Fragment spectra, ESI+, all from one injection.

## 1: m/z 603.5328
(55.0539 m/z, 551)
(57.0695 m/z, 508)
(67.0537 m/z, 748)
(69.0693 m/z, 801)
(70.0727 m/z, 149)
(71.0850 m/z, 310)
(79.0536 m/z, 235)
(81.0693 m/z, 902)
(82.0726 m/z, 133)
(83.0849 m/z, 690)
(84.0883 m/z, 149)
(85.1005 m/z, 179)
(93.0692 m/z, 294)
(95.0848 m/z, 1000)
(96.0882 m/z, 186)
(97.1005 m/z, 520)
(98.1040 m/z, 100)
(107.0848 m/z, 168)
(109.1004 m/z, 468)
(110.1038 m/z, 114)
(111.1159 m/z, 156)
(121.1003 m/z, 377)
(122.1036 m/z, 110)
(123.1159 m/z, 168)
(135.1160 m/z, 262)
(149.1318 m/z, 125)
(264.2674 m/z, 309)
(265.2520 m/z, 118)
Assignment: Ion formula C39H71O4+; adduct and structure open. It comes off at 1015 s.
Assigned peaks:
  149.1318: C11H17+
  135.1160: C10H15+
  123.1159: C9H15+
  121.1003: C9H13+
  111.1159: C8H15+
  109.1004: C8H13+
  107.0848: C8H11+
  97.1005: C7H13+
  95.0848: C7H11+
  93.0692: C7H9+
  85.1005: C6H13+
  83.0849: C6H11+
  81.0693: C6H9+
  79.0536: C6H7+
  71.0850: C5H11+
  69.0693: C5H9+
  67.0537: C5H7+
  57.0695: C4H9+
  55.0539: C4H7+

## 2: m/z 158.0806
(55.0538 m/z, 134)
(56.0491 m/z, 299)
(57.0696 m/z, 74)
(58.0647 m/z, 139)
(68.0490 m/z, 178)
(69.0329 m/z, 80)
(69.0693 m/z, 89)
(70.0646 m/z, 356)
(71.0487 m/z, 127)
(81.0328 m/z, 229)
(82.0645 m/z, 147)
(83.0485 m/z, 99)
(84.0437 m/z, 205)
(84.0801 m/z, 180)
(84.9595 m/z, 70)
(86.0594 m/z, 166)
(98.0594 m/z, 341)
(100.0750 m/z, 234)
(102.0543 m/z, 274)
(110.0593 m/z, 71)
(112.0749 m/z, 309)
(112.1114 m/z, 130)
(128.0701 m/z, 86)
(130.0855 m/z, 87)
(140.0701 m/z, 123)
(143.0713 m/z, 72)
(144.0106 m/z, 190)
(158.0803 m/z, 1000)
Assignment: Ion C7H12NO3+, likely [M+H]+ of C7H11NO3; structure open. It comes off at 1015 s.
Assigned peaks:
  158.0803: precursor
  140.0701: C7H10NO2+
  130.0855: C6H12NO2+
  128.0701: C6H10NO2+
  112.0749: C6H10NO+
  110.0593: C6H8NO+
  102.0543: C4H8NO2+
  100.0750: C5H10NO+
  98.0594: C5H8NO+
  86.0594: C4H8NO+
  84.0801: C5H10N+
  84.0437: C4H6NO+
  83.0485: C5H7O+
  82.0645: C5H8N+
  81.0328: C5H5O+
  71.0487: C4H7O+
  70.0646: C4H8N+
  69.0693: C5H9+
  69.0329: C4H5O+
  68.0490: C4H6N+
  58.0647: C3H8N+
  57.0696: C4H9+
  56.0491: C3H6N+
  55.0538: C4H7+

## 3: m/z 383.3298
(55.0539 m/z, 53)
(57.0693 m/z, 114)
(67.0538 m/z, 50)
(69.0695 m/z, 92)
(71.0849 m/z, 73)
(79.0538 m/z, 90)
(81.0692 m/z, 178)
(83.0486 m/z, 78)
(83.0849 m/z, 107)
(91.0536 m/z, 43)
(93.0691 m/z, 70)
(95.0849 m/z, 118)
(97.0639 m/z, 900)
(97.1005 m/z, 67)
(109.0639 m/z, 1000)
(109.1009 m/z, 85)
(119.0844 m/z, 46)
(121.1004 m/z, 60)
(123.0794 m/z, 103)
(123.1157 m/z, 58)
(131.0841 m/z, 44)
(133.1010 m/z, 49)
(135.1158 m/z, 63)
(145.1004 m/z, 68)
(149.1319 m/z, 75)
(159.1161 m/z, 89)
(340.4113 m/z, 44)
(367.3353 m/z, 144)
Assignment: Ion formula C27H43O+; adduct and structure open. It comes off at 1016 s.
Assigned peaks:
  159.1161: C12H15+
  149.1319: C11H17+
  145.1004: C11H13+
  135.1158: C10H15+
  133.1010: C10H13+
  131.0841: C10H11+
  123.1157: C9H15+
  123.0794: C8H11O+
  121.1004: C9H13+
  119.0844: C9H11+
  109.1009: C8H13+
  109.0639: C7H9O+
  97.1005: C7H13+
  97.0639: C6H9O+
  95.0849: C7H11+
  93.0691: C7H9+
  91.0536: C7H7+
  83.0849: C6H11+
  83.0486: C5H7O+
  81.0692: C6H9+
  79.0538: C6H7+
  71.0849: C5H11+
  69.0695: C5H9+
  67.0538: C5H7+
  57.0693: C4H9+
  55.0539: C4H7+

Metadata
Acquired on: Orbitrap Fusion Lumos
Run type: blank
Method: C18 HSS T3, positive mode
Data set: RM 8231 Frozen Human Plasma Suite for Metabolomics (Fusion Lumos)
